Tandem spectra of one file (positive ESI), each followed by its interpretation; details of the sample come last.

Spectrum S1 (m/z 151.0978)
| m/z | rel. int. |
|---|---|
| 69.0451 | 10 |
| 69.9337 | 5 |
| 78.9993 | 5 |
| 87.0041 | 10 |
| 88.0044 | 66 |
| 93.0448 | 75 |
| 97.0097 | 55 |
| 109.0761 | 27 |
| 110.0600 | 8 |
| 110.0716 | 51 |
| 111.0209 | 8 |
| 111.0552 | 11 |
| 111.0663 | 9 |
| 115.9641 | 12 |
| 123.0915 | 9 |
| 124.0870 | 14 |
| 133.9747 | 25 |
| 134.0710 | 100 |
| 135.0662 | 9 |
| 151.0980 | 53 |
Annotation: Ion formula C7H11N4+; adduct and structure open. Confidence 0.99. Elutes at 13.9 min.
Annotated peaks: m/z 151.0980 precursor | m/z 135.0662 C6H7N4+ (loss of CH4) | m/z 134.0710 C7H8N3+ (loss of NH3) | m/z 124.0870 C6H10N3+ (loss of HCN) | m/z 111.0663 C4H7N4+ (loss of C3H4) | m/z 110.0716 C5H8N3+ (loss of C2H3N) | m/z 109.0761 C6H9N2+ (loss of CH2N2) | m/z 93.0448 C5H5N2+ (loss of C2H6N2) | m/z 69.0451 C3H5N2+ (loss of C4H6N2)

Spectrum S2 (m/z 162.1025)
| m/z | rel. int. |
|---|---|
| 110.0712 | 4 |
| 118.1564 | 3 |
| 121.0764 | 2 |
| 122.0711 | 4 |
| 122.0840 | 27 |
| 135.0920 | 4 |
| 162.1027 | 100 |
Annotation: C9H12N3+; most likely C9H11N3 as [M+H]+. No structure assigned. Confidence 0.79. Elutes at 13.7 min.
Annotated peaks: m/z 162.1027 precursor | m/z 135.0920 C8H11N2+ (loss of HCN) | m/z 122.0840 C7H10N2+• | m/z 122.0711 C6H8N3+ (loss of C3H4) | m/z 121.0764 C7H9N2+ (loss of C2H3N) | m/z 110.0712 C5H8N3+ (loss of C4H4)

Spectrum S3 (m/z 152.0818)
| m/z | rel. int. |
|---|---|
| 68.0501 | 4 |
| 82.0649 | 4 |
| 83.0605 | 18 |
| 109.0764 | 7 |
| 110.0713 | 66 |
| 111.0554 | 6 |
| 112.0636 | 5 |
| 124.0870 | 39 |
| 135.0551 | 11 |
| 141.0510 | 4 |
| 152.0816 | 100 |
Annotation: Ion formula C7H10N3O+; adduct and structure open. Confidence 1.00. Elutes at 13.7 min.
Annotated peaks: m/z 152.0816 precursor | m/z 135.0551 C7H7N2O+ (loss of NH3) | m/z 124.0870 C6H10N3+ (loss of CO) | m/z 111.0554 C5H7N2O+ (loss of C2H3N) | m/z 110.0713 C5H8N3+ (loss of C2H2O) | m/z 109.0764 C6H9N2+ (loss of HNCO) | m/z 83.0605 C4H7N2+ (loss of C3H3NO) | m/z 82.0649 C5H8N+ (loss of C2H2N2O) | m/z 68.0501 C4H6N+ (loss of C3H4N2O)

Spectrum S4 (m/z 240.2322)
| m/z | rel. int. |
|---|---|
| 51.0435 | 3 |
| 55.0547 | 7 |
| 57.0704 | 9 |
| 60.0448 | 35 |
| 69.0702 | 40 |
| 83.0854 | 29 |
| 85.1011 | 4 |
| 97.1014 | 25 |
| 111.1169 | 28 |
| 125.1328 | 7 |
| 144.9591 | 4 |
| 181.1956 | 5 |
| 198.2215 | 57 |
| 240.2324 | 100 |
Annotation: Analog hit: N-(10-hydroxy-10-methylundecyl)acetamide | CC(=O)NCCCCCCCCCC(C)(C)O | [M+H-H2O]+ | delta +14.0157 | +CH2. (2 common, 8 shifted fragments) That gives C15H30NO+. Probably one more CH2 (methylated form or homolog); the site is not known. Treat the relationship as a lead only. Elutes at 13.9 min.
Annotated peaks: m/z 240.2324 precursor | m/z 198.2215 C13H28N+ (loss of C2H2O) | m/z 125.1328 C9H17+ | m/z 111.1169 C8H15+ | m/z 97.1014 C7H13+ | m/z 85.1011 C6H13+ | m/z 83.0854 C6H11+ | m/z 69.0702 C5H9+ | m/z 60.0448 C2H6NO+ | m/z 57.0704 C4H9+ | m/z 55.0547 C4H7+

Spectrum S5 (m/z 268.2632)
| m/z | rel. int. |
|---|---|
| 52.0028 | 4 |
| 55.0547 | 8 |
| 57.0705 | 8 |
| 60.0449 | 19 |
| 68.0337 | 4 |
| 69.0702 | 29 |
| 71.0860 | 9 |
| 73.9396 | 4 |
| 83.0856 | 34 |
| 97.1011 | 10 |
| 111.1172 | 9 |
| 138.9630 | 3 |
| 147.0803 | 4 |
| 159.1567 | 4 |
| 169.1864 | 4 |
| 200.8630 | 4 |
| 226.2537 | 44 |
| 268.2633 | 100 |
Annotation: Ion formula C17H34NO+; adduct and structure open. Confidence 1.00. Elutes at 13.9 min.
Annotated peaks: m/z 268.2633 precursor | m/z 226.2537 C15H32N+ (loss of C2H2O) | m/z 111.1172 C8H15+ | m/z 97.1011 C7H13+ | m/z 83.0856 C6H11+ | m/z 71.0860 C5H11+ | m/z 69.0702 C5H9+ | m/z 60.0449 C2H6NO+ | m/z 57.0705 C4H9+ | m/z 55.0547 C4H7+

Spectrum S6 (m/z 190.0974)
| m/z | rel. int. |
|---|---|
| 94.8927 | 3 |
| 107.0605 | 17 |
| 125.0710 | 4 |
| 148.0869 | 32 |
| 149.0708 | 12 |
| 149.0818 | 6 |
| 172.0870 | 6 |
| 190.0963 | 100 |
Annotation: Ion formula C10H12N3O+; adduct and structure open. Confidence 1.00. Elutes at 13.8 min.
Annotated peaks: m/z 190.0963 precursor | m/z 172.0870 C10H10N3+ (loss of H2O) | m/z 149.0708 C8H9N2O+ (loss of C2H3N) | m/z 148.0869 C8H10N3+ (loss of C2H2O) | m/z 125.0710 C6H9N2O+ (loss of C4H3N) | m/z 107.0605 C6H7N2+ (loss of C4H5NO)

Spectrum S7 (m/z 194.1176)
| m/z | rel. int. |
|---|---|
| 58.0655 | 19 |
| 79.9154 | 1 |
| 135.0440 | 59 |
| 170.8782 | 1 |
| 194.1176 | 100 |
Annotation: C11H16NO2+; most likely C11H15NO2 as [M+H]+. No structure assigned. Confidence 0.95. Elutes at 15.8 min.
Annotated peaks: m/z 194.1176 precursor | m/z 135.0440 C8H7O2+ (loss of C3H9N) | m/z 58.0655 C3H8N+
Ranked candidates for C11H15NO2 [M+H]+: 1,3-Benzodioxolylbutanamine, CCC(N)Cc1ccc2c(c1)OCO2 0.20 | 3-[[ethyl(methyl)amino]methyl]benzoic acid, CCN(C)Cc1cccc(C(=O)O)c1 0.05 | not listed 0.75

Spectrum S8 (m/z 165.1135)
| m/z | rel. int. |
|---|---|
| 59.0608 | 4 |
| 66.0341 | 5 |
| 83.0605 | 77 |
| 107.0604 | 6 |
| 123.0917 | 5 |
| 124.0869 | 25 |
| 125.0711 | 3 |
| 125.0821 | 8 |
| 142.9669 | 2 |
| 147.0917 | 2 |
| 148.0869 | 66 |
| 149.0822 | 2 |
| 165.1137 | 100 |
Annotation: Ion formula C8H13N4+; adduct and structure open. Confidence 1.00. Elutes at 13.8 min.
Annotated peaks: m/z 165.1137 precursor | m/z 148.0869 C8H10N3+ (loss of NH3) | m/z 125.0821 C5H9N4+ (loss of C3H4) | m/z 124.0869 C6H10N3+ (loss of C2H3N) | m/z 123.0917 C7H11N2+ (loss of CH2N2) | m/z 107.0604 C6H7N2+ (loss of C2H6N2) | m/z 83.0605 C4H7N2+ (loss of C4H6N2) | m/z 66.0341 C4H4N+ (loss of C4H9N3) | m/z 59.0608 C2H7N2+

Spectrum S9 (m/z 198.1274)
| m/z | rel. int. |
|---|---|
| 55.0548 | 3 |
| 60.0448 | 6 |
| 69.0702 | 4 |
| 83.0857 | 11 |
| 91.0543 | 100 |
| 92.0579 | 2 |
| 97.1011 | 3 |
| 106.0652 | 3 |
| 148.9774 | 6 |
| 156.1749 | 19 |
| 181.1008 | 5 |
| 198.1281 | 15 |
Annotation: Ion formula C14H16N+; adduct and structure open. Confidence 1.00. Elutes at 13.8 min.
Annotated peaks: m/z 198.1281 precursor | m/z 181.1008 C14H13+ (loss of NH3) | m/z 91.0543 C7H7+ | m/z 83.0857 C6H11+ | m/z 69.0702 C5H9+

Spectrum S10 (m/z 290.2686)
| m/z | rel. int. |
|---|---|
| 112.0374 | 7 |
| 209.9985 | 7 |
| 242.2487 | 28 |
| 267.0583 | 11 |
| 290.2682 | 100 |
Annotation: Ion formula C16H36NO3+; adduct and structure open. Confidence 0.92. Elutes at 13.9 min.
Annotated peaks: m/z 290.2682 precursor | m/z 242.2487 C15H32NO+ (loss of CH4O2)
Ranked candidates: 16-hydroxypalmitic acid, O=C(O)CCCCCCCCCCCCCCCO as [M+NH4]+ 0.11 | hydroxyhexadecanoate, CCCCCCCCCCCCCCC(O)C(=O)O as [M+NH4]+ 0.03 | dodecyl-hydroxy-bis(2-hydroxyethyl)azanium, CCCCCCCCCCCC[N+](O)(CCO)CCO as [M]+ 0.03 | not listed 0.83

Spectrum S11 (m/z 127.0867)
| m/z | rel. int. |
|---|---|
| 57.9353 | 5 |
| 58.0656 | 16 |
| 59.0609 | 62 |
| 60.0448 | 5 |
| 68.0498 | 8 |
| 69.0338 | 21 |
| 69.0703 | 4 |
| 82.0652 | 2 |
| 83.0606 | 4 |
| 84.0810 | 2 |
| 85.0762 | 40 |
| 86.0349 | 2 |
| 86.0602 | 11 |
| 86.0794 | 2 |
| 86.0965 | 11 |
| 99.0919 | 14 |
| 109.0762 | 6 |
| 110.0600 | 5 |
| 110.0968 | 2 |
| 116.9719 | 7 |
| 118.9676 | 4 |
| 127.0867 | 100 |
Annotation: Ion formula C6H11N2O+; adduct and structure open. Confidence 1.00. Elutes at 13.8 min.
Annotated peaks: m/z 127.0867 precursor | m/z 110.0600 C6H8NO+ (loss of NH3) | m/z 109.0762 C6H9N2+ (loss of H2O) | m/z 99.0919 C5H11N2+ (loss of CO) | m/z 86.0602 C4H8NO+ (loss of C2H3N) | m/z 85.0762 C4H9N2+ (loss of C2H2O) | m/z 83.0606 C4H7N2+ (loss of C2H4O) | m/z 69.0703 C5H9+ (loss of CH2N2O) | m/z 69.0338 C4H5O+ (loss of C2H6N2) | m/z 68.0498 C4H6N+ (loss of C2H5NO) | m/z 60.0448 C2H6NO+ (loss of C4H5N) | m/z 59.0609 C2H7N2+ (loss of C4H4O) | m/z 58.0656 C3H8N+ (loss of C3H3NO)

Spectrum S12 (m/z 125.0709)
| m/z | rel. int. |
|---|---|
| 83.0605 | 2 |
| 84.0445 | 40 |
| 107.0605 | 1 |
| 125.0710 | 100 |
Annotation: Ion formula C6H9N2O+; adduct and structure open. Confidence 1.00. Elutes at 13.8 min.
Annotated peaks: m/z 125.0710 precursor | m/z 84.0445 C4H6NO+ (loss of C2H3N) | m/z 83.0605 C4H7N2+ (loss of C2H2O)

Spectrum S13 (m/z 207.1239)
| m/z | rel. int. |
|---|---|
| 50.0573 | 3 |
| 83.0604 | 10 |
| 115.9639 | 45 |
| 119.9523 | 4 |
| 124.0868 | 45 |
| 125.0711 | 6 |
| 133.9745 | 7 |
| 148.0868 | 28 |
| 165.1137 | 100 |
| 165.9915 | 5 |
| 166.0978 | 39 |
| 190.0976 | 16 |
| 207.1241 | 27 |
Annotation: Ion formula C10H15N4O+; adduct and structure open. Confidence 0.95. Elutes at 13.7 min.
Annotated peaks: m/z 207.1241 precursor | m/z 190.0976 C10H12N3O+ (loss of NH3) | m/z 166.0978 C8H12N3O+ (loss of C2H3N) | m/z 165.1137 C8H13N4+ (loss of C2H2O) | m/z 148.0868 C8H10N3+ (loss of C2H5NO) | m/z 125.0711 C6H9N2O+ (loss of C4H6N2) | m/z 124.0868 C6H10N3+ (loss of C4H5NO) | m/z 83.0604 C4H7N2+

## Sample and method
Acquired on: Q Exactive
This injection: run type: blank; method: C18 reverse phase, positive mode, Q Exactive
Dataset: ONR Primary - Stool
